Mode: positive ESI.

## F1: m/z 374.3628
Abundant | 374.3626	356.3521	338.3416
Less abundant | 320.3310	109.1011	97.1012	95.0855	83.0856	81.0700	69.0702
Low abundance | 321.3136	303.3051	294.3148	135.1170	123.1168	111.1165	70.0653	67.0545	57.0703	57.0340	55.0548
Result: Ion formula C22H48NO3+; adduct and structure open. RT = 401 s.
Peaks: 55.0548 = C4H7+; 67.0545 = C5H7+; 69.0702 = C5H9+; 81.0700 = C6H9+; 83.0856 = C6H11+; 95.0855 = C7H11+; 97.1012 = C7H13+; 109.1011 = C8H13+; 111.1165 = C8H15+; 123.1168 = C9H15+; 294.3148 = C20H40N+ loss of C2H8O3; 320.3310 = C22H42N+ loss of 3 H2O; 338.3416 = C22H44NO+ loss of 2 H2O; 356.3521 = C22H46NO2+ loss of H2O; 374.3626 = C22H48NO3+ precursor

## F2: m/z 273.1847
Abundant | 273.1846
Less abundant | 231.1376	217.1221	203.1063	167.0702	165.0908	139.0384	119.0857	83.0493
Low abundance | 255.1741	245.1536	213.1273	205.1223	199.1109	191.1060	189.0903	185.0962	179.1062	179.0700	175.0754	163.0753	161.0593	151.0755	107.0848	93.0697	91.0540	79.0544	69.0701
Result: Ion formula C18H25O2+; adduct and structure open. RT = 403 s.
Peaks: 69.0701 = C5H9+; 79.0544 = C6H7+ loss of C12H18O2; 83.0493 = C5H7O+ loss of C13H18O; 91.0540 = C7H7+ loss of C11H18O2; 93.0697 = C7H9+ loss of C11H16O2; 107.0848 = C8H11+ loss of C10H14O2; 119.0857 = C9H11+ loss of C9H14O2; 151.0755 = C9H11O2+ loss of C9H14; 161.0593 = C10H9O2+ loss of C8H16; 163.0753 = C10H11O2+ loss of C8H14; 165.0908 = C10H13O2+ loss of C8H12; 175.0754 = C11H11O2+ loss of C7H14; 179.1062 = C11H15O2+ loss of C7H10; 185.0962 = C13H13O+ loss of C5H12O; 189.0903 = C12H13O2+ loss of C6H12; 191.1060 = C12H15O2+ loss of C6H10; 199.1109 = C14H15O+ loss of C4H10O; 203.1063 = C13H15O2+ loss of C5H10; 205.1223 = C13H17O2+ loss of C5H8; 213.1273 = C15H17O+ loss of C3H8O; 217.1221 = C14H17O2+ loss of C4H8; 231.1376 = C15H19O2+ loss of C3H6; 245.1536 = C16H21O2+ loss of C2H4; 255.1741 = C18H23O+ loss of H2O; 273.1846 = C18H25O2+ precursor

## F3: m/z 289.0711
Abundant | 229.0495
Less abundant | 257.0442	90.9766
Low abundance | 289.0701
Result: Likely formula C15H12O6 ([M+H]+, ion C15H13O6+). RT = 422 s.
Peaks: 229.0495 = C13H9O4+ loss of C2H4O2; 257.0442 = C14H9O5+ loss of CH4O; 289.0701 = C15H13O6+ precursor

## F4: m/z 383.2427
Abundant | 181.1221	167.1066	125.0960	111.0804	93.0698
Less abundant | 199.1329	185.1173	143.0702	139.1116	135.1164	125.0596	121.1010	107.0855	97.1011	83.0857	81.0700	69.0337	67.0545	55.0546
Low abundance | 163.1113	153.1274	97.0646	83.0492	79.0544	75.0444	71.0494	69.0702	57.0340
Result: Likely formula C21H34O6 ([M+H]+, ion C21H35O6+). Class: Carboxylic acids and derivatives. RT = 440 s.
Peaks: 55.0546 = C4H7+; 57.0340 = C3H5O+; 67.0545 = C5H7+; 69.0337 = C4H5O+; 69.0702 = C5H9+; 71.0494 = C4H7O+; 79.0544 = C6H7+; 81.0700 = C6H9+; 83.0492 = C5H7O+; 83.0857 = C6H11+; 93.0698 = C7H9+; 97.0646 = C6H9O+; 97.1011 = C7H13+; 107.0855 = C8H11+; 111.0804 = C7H11O+; 121.1010 = C9H13+; 125.0596 = C7H9O2+; 125.0960 = C8H13O+; 135.1164 = C10H15+; 139.1116 = C9H15O+; 143.0702 = C7H11O3+; 153.1274 = C10H17O+; 163.1113 = C11H15O+; 167.1066 = C10H15O2+; 181.1221 = C11H17O2+; 185.1173 = C10H17O3+ loss of C11H18O3; 199.1329 = C11H19O3+ loss of C10H16O3

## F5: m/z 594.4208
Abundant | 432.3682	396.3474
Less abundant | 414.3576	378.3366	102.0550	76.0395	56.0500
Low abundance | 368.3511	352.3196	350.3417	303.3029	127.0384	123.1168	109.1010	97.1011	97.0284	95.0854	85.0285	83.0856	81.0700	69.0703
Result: [M+H]+, C30H59NO10, CC(O)C(CCCCCCCCCCCCCCCCC(O)C(C)NCC(=O)O)OC1OC(CO)C(O)C(O)C1O, 2-[[3,21-dihydroxy-20-[3,4,5-trihydroxy-6-(hydroxymethyl)oxan-2-yl]oxydocosan-2-yl]amino]acetic acid [level 2] Chain, branch and double-bond positions are not determined. Compound class: Lipids and lipid-like molecules > Fatty Acyls. RT = 409 s.
Peaks: 56.0500 = C3H6N+; 69.0703 = C5H9+; 76.0395 = C2H6NO2+; 81.0700 = C6H9+; 83.0856 = C6H11+; 85.0285 = C4H5O2+; 95.0854 = C7H11+; 97.0284 = C5H5O2+; 97.1011 = C7H13+; 102.0550 = C4H8NO2+; 109.1010 = C8H13+; 123.1168 = C9H15+; 127.0384 = C6H7O3+; 350.3417 = C23H44NO+; 368.3511 = C23H46NO2+; 396.3474 = C24H46NO3+ loss of C6H14O7; 414.3576 = C24H48NO4+ loss of C6H12O6; 432.3682 = C24H50NO5+ loss of C6H10O5

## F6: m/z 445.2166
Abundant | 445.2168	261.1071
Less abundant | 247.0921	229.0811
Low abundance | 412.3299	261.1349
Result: No confident match or formula. RT = 439 s

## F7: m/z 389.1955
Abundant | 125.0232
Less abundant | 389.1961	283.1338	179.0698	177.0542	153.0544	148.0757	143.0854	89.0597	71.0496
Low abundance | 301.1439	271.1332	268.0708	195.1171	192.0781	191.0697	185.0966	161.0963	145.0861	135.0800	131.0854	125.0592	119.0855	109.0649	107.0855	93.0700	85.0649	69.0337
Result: Likely formula C22H28O6 ([M+H]+, ion C22H29O6+). Class: Pyrans. RT = 402 s.
Peaks: 69.0337 = C4H5O+; 71.0496 = C4H7O+; 85.0649 = C5H9O+; 93.0700 = C7H9+; 107.0855 = C8H11+; 109.0649 = C7H9O+; 119.0855 = C9H11+; 125.0232 = C6H5O3+; 125.0592 = C7H9O2+; 131.0854 = C10H11+; 135.0800 = C9H11O+; 143.0854 = C11H11+; 145.0861 = C7H13O3+; 153.0544 = C8H9O3+; 161.0963 = C11H13O+; 177.0542 = C10H9O3+; 179.0698 = C10H11O3+; 185.0966 = C13H13O+; 191.0697 = C11H11O3+ loss of C11H18O3; 195.1171 = C15H15+ loss of C7H14O6; 271.1332 = C17H19O3+ loss of C5H10O3; 283.1338 = C18H19O3+ loss of C4H10O3; 301.1439 = C18H21O4+ loss of C4H8O2; 389.1961 = C22H29O6+ precursor
Structure candidates for C22H28O6 [M+H]+, most likely first: 7-desmethylcitreoviridin, COc1cc(=O)oc(C=CC=CC=CC=CC2(C)OC(C)C(C)(O)C2O)c1C, p=0.20; COc1cc(C=CC=CC=CC(C)=CC2(C)OC(C)C(C)(O)C2O)oc(=O)c1 (in silico), p=0.14; COc1cc(=O)oc(C=CC=CC=CC(C)=CC2(C)OCC(C)(O)C2O)c1C, p=0.04; other, p=0.62

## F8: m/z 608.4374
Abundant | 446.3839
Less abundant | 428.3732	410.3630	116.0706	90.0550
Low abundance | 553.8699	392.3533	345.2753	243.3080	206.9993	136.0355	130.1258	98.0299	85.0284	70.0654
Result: Likely formula C31H61NO10 ([M+H]+, ion C31H62NO10+). Class: Fatty Acyls. RT = 415 s.
Peaks: 70.0654 = C4H8N+; 85.0284 = C4H5O2+; 90.0550 = C3H8NO2+; 116.0706 = C5H10NO2+; 410.3630 = C25H48NO3+ loss of C6H14O7; 428.3732 = C25H50NO4+ loss of C6H12O6; 446.3839 = C25H52NO5+ loss of C6H10O5

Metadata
Acquired on: Q Exactive
Preparation in this study: Natural product library plates analysed by LC-MS/MS, Q Exactive, positive ionisation mode.
Sample: material: natural product library plate; method: Q Exactive, positive mode
Project: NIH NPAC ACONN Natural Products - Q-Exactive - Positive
